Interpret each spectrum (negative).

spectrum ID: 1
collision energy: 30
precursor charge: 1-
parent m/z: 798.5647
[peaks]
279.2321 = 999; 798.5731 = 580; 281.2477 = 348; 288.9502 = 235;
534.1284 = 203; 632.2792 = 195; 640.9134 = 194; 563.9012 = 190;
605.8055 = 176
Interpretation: Not annotated. RT 12.8 min.

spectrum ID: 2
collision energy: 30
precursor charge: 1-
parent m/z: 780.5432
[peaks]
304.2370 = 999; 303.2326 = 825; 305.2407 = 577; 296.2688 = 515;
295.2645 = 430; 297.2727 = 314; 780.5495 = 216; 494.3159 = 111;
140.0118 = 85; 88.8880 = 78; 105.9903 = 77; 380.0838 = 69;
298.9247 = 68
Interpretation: Unassigned. RT 12.8 min.

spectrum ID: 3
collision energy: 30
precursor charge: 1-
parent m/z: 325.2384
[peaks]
325.2389 = 999 = C19H33O4- precursor; 281.2115 = 607 = C17H29O3- loss of C2H4O; 281.2477 = 352 = C18H33O2- loss of CO2; 223.1650 = 323;
210.8141 = 322
Interpretation: The ion is C19H33O4-. Estimated probability 0.90. RT 12.9 min.

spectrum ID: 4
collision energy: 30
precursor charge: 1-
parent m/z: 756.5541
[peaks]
281.2485 = 999 = C18H33O2-; 267.2329 = 521 = C17H31O2-; 756.5551 = 108 = C42H79NO8P- precursor; 279.2331 = 73 = C18H31O2-;
282.2521 = 48; 168.0430 = 37; 492.3092 = 36; 224.0692 = 25;
268.2372 = 23; 281.2783 = 20; 474.2972 = 11
Interpretation: C42H79NO8P-; most likely C42H80NO8P as [M-H]-. No structure assigned. Class: Glycerophospholipids. Estimated probability 0.99. RT 12.9 min.

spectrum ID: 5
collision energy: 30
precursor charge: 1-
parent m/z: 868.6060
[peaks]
303.2328 = 999 = C20H31O2-; 283.2642 = 414 = C18H35O2-; 794.5716 = 210 = C45H81NO8P- loss of C3H6O2; 304.2361 = 73;
508.3393 = 59; 168.0431 = 36; 795.5753 = 31; 284.2677 = 23;
259.2441 = 17; 224.0692 = 17; 283.2240 = 15; 490.3281 = 12;
291.2339 = 10
Interpretation: Fragments are those of a phosphatidylcholine. Mass fits PC 18:0_20:4, C46H84NO8P, as [M+CH3COO]-. RT 12.9 min.

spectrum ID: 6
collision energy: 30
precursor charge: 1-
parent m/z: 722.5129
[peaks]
275.2014 = 999 = C18H27O2-; 464.3185 = 197; 231.2130 = 104; 303.2332 = 74 = C20H31O2-;
446.3052 = 69 = C23H45NO5P-; 722.5139 = 67 = C41H73NO7P- precursor
Interpretation: C41H73NO7P-; most likely C41H74NO7P as [M-H]-. No structure assigned. Class: Glycerophospholipids. Estimated probability 1.00. RT 12.9 min.

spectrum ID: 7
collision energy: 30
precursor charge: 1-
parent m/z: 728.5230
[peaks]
279.2328 = 999 = C18H31O2-; 269.2484 = 346 = C17H33O2-; 728.5242 = 97 = C40H75NO8P- precursor; 280.2362 = 57;
466.2938 = 45 = C22H45NO7P-; 140.0116 = 35; 267.2327 = 27; 196.0378 = 25;
270.2516 = 20; 281.2485 = 17; 448.2827 = 11
Interpretation: Fragments are those of a phosphatidylethanolamine. Mass fits PE 17:0_18:2, C40H76NO8P, as [M-H]-. RT 12.9 min.

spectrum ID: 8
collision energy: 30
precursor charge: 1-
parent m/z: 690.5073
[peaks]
241.2171 = 999 = C15H29O2-; 269.2484 = 740 = C17H33O2-; 690.5078 = 132 = C37H73NO8P- precursor; 242.2206 = 59;
270.2523 = 40; 140.0117 = 38; 466.2942 = 37; 196.0376 = 29;
438.2623 = 20; 255.2320 = 15; 420.2523 = 10
Interpretation: Lipid: PE 15:0_17:0 (C37H74NO8P, [M-H]-). RT 12.9 min.

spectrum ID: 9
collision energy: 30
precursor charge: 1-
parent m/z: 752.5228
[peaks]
303.2330 = 999 = C20H31O2-; 269.2483 = 494 = C17H33O2-; 259.2429 = 87 = C19H31-; 466.2939 = 85 = C22H45NO7P-;
752.5139 = 78; 140.0123 = 59 = C2H7NO4P-; 304.2380 = 58; 196.0384 = 48 = C5H11NO5P-;
275.2015 = 45 = C18H27O2-; 270.2548 = 23; 277.2192 = 19; 79.9656 = 16;
613.5983 = 14; 215.8940 = 14
Interpretation: Lipid: PE 17:0_20:4 (C42H76NO8P, [M-H]-). RT 12.9 min.

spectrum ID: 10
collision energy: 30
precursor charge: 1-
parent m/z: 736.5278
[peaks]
301.2171 = 999 = C20H29O2-; 257.2276 = 222 = C19H29-; 452.3151 = 203 = C22H47NO6P-; 736.5244 = 135 = C42H75NO7P- precursor;
434.3051 = 109 = C22H45NO5P-; 302.2196 = 71; 203.1808 = 49 = C15H23-; 456.9962 = 32;
291.8667 = 30; 83.0229 = 28
Interpretation: Tentative composition C42H75NO7P-. RT 13.0 min.

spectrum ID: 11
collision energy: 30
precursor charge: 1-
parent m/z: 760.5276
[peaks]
301.2171 = 999 = C20H29O2-; 253.2180 = 325 = C16H29O2-; 476.3143 = 216 = C24H47NO6P-; 257.2271 = 169 = C19H29-;
760.5370 = 159 = C44H75NO7P- precursor; 458.3052 = 120 = C24H45NO5P-; 302.2201 = 77; 279.2340 = 73;
140.0127 = 58 = C2H7NO4P-; 203.1812 = 56 = C15H23-; 281.2496 = 54 = C18H33O2-; 550.0800 = 46;
224.1174 = 42; 656.9984 = 41
Interpretation: C44H75NO7P-; most likely C44H76NO7P as [M-H]-. No structure assigned. Class: Glycerophospholipids. Estimated probability 0.94. RT 13.0 min.

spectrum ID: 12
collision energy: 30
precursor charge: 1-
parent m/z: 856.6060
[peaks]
279.2329 = 999 = C18H31O2-; 295.2642 = 637 = C19H35O2-; 782.5711 = 288 = C44H81NO8P- loss of C3H6O2; 520.3411 = 50 = C26H51NO7P-;
280.2366 = 42; 168.0433 = 35; 783.5748 = 34; 296.2676 = 30;
504.3098 = 22; 224.0696 = 21; 502.3312 = 12; 307.2641 = 12;
293.2488 = 11
Interpretation: Level 3: PC 18:2_19:1 | C45H84NO8P | [M+CH3COO]-. RT 13.0 min.

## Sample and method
Organism: Caenorhabditis elegans
Instrument: Thermo Orbitrap ID-X Tribrid
Sample: material: whole worms (day 1 adults); time: day 1 adult; medium: NGM plates with OP50, 51 mM NaCl; method: negative mode lipidomics, C18; genotype: wild type; sample source: C.Elegans tissue
Dataset: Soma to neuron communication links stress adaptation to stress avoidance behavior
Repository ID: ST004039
